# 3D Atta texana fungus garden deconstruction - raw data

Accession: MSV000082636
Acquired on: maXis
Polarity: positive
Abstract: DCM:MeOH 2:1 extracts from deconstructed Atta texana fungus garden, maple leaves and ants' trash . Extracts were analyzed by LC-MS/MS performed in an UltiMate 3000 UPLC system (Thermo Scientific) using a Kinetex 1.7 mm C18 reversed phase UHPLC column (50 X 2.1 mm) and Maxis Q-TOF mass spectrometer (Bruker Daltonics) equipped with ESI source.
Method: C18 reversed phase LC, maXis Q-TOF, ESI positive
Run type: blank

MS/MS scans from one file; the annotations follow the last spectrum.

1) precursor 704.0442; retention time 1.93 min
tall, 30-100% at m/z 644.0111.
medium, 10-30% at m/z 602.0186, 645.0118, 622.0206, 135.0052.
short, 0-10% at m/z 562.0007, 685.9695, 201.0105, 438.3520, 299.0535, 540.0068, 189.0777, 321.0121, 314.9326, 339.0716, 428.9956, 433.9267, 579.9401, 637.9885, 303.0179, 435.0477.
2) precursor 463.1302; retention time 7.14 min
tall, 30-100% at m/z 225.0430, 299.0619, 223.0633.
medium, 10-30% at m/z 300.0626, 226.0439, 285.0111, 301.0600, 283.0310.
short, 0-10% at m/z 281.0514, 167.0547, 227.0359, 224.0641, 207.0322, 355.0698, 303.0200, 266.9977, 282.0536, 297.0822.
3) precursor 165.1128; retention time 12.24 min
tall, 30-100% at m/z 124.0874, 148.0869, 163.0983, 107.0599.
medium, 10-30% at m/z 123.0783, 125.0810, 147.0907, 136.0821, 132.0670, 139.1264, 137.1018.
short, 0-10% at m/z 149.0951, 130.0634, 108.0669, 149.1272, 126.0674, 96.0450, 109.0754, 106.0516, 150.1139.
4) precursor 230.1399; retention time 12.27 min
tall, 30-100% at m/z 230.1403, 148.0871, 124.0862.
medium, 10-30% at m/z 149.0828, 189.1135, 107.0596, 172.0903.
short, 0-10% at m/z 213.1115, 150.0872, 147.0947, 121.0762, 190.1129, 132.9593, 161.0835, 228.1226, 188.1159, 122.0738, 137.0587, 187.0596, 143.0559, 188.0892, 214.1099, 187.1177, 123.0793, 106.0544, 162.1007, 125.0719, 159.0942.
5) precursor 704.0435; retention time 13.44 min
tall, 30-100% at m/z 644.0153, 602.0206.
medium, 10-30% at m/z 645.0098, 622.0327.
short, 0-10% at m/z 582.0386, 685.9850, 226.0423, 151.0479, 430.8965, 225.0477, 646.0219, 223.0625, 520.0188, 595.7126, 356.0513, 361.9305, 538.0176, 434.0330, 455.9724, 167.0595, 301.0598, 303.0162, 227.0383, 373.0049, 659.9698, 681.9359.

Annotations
1 (704.0442): Formula C19H21ClF3N3O20 ([M+H]+), rings plus double bonds: 9. No structure assigned.
Assigned peaks: 135.0052 C5H2F3O+; 579.9401 C12H10ClF3NO20+; 644.0111 C18H18ClF3NO19+ (loss of CH4N2O)
2 (463.1302): Composition C23H22F3N2O3S+; not identified further.
Assigned peaks: 281.0514 C16H7F2N2O+
3 (165.1128): Composition C8H13N4+; not identified further.
Assigned peaks: 107.0599 C6H7N2+ (loss of C2H6N2); 109.0754 C6H9N2+ (loss of C2H4N2); 123.0783 C6H9N3+•; 124.0874 C6H10N3+ (loss of C2H3N); 148.0869 C8H10N3+ (loss of NH3)
4 (230.1399): Composition C12H16N5+; not identified further. Class: Diazines.
Assigned peaks: 107.0596 C6H7N2+; 121.0762 C7H9N2+; 124.0862 C6H10N3+; 148.0871 C8H10N3+ (loss of C4H6N2); 149.0828 C7H9N4+ (loss of C5H7N); 189.1135 C10H13N4+ (loss of C2H3N); 230.1403 C12H16N5+ precursor
5 (704.0435): Ion C19H22ClF3N3O20+; neutral C19H21ClF3N3O20, RDBE 9; structure open.
Assigned peaks: 151.0479 C5H6F3N2+; 167.0595 C11H7N2+; 223.0625 C11H12ClN2O+; 644.0153 C17H19ClF2N2O20+•; 645.0098 C16H18ClF2N3O20+•
